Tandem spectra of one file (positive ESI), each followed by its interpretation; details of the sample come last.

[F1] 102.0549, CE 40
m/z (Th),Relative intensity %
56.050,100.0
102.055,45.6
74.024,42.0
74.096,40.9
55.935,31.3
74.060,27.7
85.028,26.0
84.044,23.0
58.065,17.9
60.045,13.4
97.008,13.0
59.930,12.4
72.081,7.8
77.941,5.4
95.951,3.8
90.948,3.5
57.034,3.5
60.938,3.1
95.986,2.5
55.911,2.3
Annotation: The ion is C4H8NO2+. May be an in-source fragment. Retention 62 s.
Fragment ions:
102.055 C4H8NO2+ (precursor)
85.028 C4H5O2+ (NH3 lost)
84.044 C4H6NO+ (H2O lost)
74.060 C3H8NO+ (CO lost)
74.024 C2H4NO2+ (C2H4 lost)
60.045 C2H6NO+ (C2H2O lost)
58.065 C3H8N+ (CO2 lost)
56.050 C3H6N+ (CH2O2 lost)

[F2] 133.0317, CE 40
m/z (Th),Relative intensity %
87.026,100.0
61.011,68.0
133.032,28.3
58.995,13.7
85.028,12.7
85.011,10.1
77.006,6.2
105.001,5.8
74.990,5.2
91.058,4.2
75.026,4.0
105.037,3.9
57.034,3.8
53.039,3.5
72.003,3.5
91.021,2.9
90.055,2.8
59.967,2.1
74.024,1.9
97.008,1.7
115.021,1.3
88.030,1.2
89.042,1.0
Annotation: The ion is C5H9O2S+. Likely class: Lactones. Retention 62 s.
Fragment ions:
133.032 C5H9O2S+ (precursor)
105.001 C3H5O2S+ (C2H4 lost)
87.026 C4H7S+ (CH2O2 lost)
85.028 C4H5O2+ (CH4S lost)
85.011 C4H5S+ (CH4O2 lost)
77.006 C2H5OS+ (C3H4O lost)
74.990 C2H3OS+ (C3H6O lost)
61.011 C2H5S+ (C3H4O2 lost)
58.995 C2H3S+ (C3H6O2 lost)

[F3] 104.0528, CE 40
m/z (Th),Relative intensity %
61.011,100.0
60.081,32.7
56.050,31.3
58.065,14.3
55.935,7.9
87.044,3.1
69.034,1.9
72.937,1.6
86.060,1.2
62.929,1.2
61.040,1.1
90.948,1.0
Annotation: The ion is C4H10NS+. May be an in-source fragment. Retention 64 s.
Fragment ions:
61.011 C2H5S+ (C2H5N lost)
60.081 C3H10N+ (CS lost)
58.065 C3H8N+ (CH2S lost)
56.050 C3H6N+ (CH4S lost)

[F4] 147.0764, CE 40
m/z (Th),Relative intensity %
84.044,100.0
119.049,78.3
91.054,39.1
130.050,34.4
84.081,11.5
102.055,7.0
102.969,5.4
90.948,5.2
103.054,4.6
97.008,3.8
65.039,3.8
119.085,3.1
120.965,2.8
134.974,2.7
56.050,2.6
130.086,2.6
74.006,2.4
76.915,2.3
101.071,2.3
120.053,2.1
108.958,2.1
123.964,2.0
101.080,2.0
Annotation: C5H10N2O3, seen as [M+H]+; assigned to Glutamine, NC(=O)CCC(N)C(=O)O. Likely class: Carboxylic acids and derivatives. Retention 64 s.
Fragment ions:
130.050 C5H8NO3+ (NH3 lost)
102.055 C4H8NO2+ (CH3NO lost)
84.044 C4H6NO+ (CH5NO2 lost)
Structure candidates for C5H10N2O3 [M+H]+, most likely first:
Glutamine, NC(=O)CCC(N)C(=O)O: 0.93
other: 0.07

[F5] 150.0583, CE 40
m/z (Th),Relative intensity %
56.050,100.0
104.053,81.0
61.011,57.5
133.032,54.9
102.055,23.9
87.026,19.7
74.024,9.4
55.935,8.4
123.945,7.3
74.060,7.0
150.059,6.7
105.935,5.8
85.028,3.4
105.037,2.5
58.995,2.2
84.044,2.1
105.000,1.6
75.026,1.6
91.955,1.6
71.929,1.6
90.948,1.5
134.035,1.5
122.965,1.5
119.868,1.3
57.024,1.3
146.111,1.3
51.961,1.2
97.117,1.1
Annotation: Methionine, C5H11NO2S, [M+H]+, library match (level 2). SMILES CSCCC(N)C(=O)O A positional isomer or stereoisomer could give the same spectrum. (Organic acids and derivatives > Carboxylic acids and derivatives). Retention 65 s.
Fragment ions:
150.059 C5H12NO2S+ (precursor)
133.032 C5H9O2S+ (NH3 lost)
105.037 C4H9OS+ (CH3NO lost)
104.053 C4H10NS+ (CH2O2 lost)
102.055 C4H8NO2+ (CH4S lost)
87.026 C4H7S+ (CH5NO2 lost)
85.028 C4H5O2+ (CH7NS lost)
84.044 C4H6NO+ (CH6OS lost)
74.060 C3H8NO+ (C2H4OS lost)
74.024 C2H4NO2+ (C3H8S lost)
61.011 C2H5S+ (C3H7NO2 lost)
56.050 C3H6N+ (C2H6O2S lost)

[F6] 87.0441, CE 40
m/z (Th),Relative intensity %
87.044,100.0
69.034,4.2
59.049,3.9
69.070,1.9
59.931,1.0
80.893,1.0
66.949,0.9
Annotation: Ion C4H7O2+, likely [M+H]+ of C4H6O2; structure open. Retention 65 s.
Fragment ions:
87.044 C4H7O2+ (precursor)
69.034 C4H5O+ (H2O lost)
59.049 C3H7O+ (CO lost)
Structure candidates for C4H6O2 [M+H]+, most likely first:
gamma-Butyrolactone, O=C1CCCO1: 0.11
Cyclopropane carboxylic acid, O=C(O)C1CC1: 0.03
CC(=O)C(C)=O: 0.03
other: 0.83

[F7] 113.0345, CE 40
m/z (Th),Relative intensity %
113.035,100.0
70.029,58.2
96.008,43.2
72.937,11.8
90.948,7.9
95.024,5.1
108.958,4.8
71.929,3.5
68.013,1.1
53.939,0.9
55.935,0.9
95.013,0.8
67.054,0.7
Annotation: Putatively Uracil (C4H4N2O2, [M+H]+): O=c1cc[nH]c(=O)[nH]1. (Organoheterocyclic compounds > Diazines). Retention 66 s.
Fragment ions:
113.035 C4H5N2O2+ (precursor)
96.008 C4H2NO2+ (NH3 lost)
95.024 C4H3N2O+ (H2O lost)
70.029 C3H4NO+ (HNCO lost)
68.013 C3H2NO+ (CH3NO lost)

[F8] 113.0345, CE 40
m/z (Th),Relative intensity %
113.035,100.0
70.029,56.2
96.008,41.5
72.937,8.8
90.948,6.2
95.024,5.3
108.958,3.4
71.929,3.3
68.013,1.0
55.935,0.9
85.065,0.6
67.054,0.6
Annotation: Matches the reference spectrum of Uracil. Formula C4H4N2O2, ion [M+H]+, structure O=c1cc[nH]c(=O)[nH]1. No standard was run, so an isomer is possible. Class: Organoheterocyclic compounds / Diazines. Retention 70 s.
Fragment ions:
113.035 C4H5N2O2+ (precursor)
96.008 C4H2NO2+ (NH3 lost)
95.024 C4H3N2O+ (H2O lost)
70.029 C3H4NO+ (HNCO lost)
68.013 C3H2NO+ (CH3NO lost)

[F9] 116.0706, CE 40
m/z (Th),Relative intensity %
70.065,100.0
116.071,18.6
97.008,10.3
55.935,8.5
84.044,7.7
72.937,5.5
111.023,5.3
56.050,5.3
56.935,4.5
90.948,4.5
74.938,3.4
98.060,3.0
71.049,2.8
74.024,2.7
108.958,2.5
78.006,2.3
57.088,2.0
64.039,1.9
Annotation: Ion C5H10NO2+, likely [M+H]+ of C5H9NO2; structure open. Likely class: Carboxylic acids and derivatives. Retention 73 s.
Fragment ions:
116.071 C5H10NO2+ (precursor)
84.044 C4H6NO+ (CH4O lost)
70.065 C4H8N+ (CH2O2 lost)
56.050 C3H6N+ (C2H4O2 lost)
Structure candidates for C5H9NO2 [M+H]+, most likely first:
Proline, O=C(O)C1CCCN1: 0.19
Allylglycine, C=CCC(N)C(=O)O: 0.05
other: 0.76

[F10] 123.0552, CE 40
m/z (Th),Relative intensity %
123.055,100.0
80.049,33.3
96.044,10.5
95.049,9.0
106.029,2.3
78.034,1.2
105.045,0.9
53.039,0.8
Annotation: [M+H]+ of Nicotinamide (C6H6N2O); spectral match. NC(=O)c1cccnc1 Ambiguous: Isonicotinamide (NC(=O)c1ccncc1) fits too. Compound class: Organoheterocyclic compounds > Pyridines and derivatives. Retention 73 s.
Fragment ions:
123.055 C6H7N2O+ (precursor)
106.029 C6H4NO+ (NH3 lost)
105.045 C6H5N2+ (H2O lost)
96.044 C5H6NO+ (HCN lost)
80.049 C5H6N+ (HNCO lost)
78.034 C5H4N+ (CH3NO lost)
53.039 C4H5+ (C2H2N2O lost)

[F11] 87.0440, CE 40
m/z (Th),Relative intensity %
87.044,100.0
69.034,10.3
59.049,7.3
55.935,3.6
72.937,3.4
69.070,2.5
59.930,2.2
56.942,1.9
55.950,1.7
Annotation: Ion C4H7O2+, likely [M+H]+ of C4H6O2; structure open. Retention 75 s.
Fragment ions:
87.044 C4H7O2+ (precursor)
69.034 C4H5O+ (H2O lost)
59.049 C3H7O+ (CO lost)
Structure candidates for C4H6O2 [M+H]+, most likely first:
CC(=O)C(C)=O: 0.06
gamma-Butyrolactone, O=C1CCCO1: 0.05
beta-Butyrolactone, CC1CC(=O)O1: 0.04
3,3-dimethyloxiran-2-one, CC1(C)OC1=O: 0.04
Methacrylic acid, C=C(C)C(=O)O: 0.04
other: 0.77

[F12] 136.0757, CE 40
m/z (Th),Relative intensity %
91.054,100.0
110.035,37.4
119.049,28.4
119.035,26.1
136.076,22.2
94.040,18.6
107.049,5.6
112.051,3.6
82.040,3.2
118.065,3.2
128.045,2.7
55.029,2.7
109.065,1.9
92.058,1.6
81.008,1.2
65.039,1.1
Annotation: The ion is C8H10NO+. Retention 75 s.
Fragment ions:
136.076 C8H10NO+ (precursor)
119.049 C8H7O+ (NH3 lost)
107.049 C7H7O+ (CH3N lost)
91.054 C7H7+ (CH3NO lost)

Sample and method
Source: Homo sapiens
Instrument: Thermo Q Exactive HF-X Orbitrap
Method: reversed phase C18, positive mode
Treatment: beta-glucan
Material: monocytes (cultured cells)
This injection: chromatography: Reversed phase; ACQUITY UPLC BEH C18 (100 x 2.1mm,1.7um); sample source: Cultured cells
Data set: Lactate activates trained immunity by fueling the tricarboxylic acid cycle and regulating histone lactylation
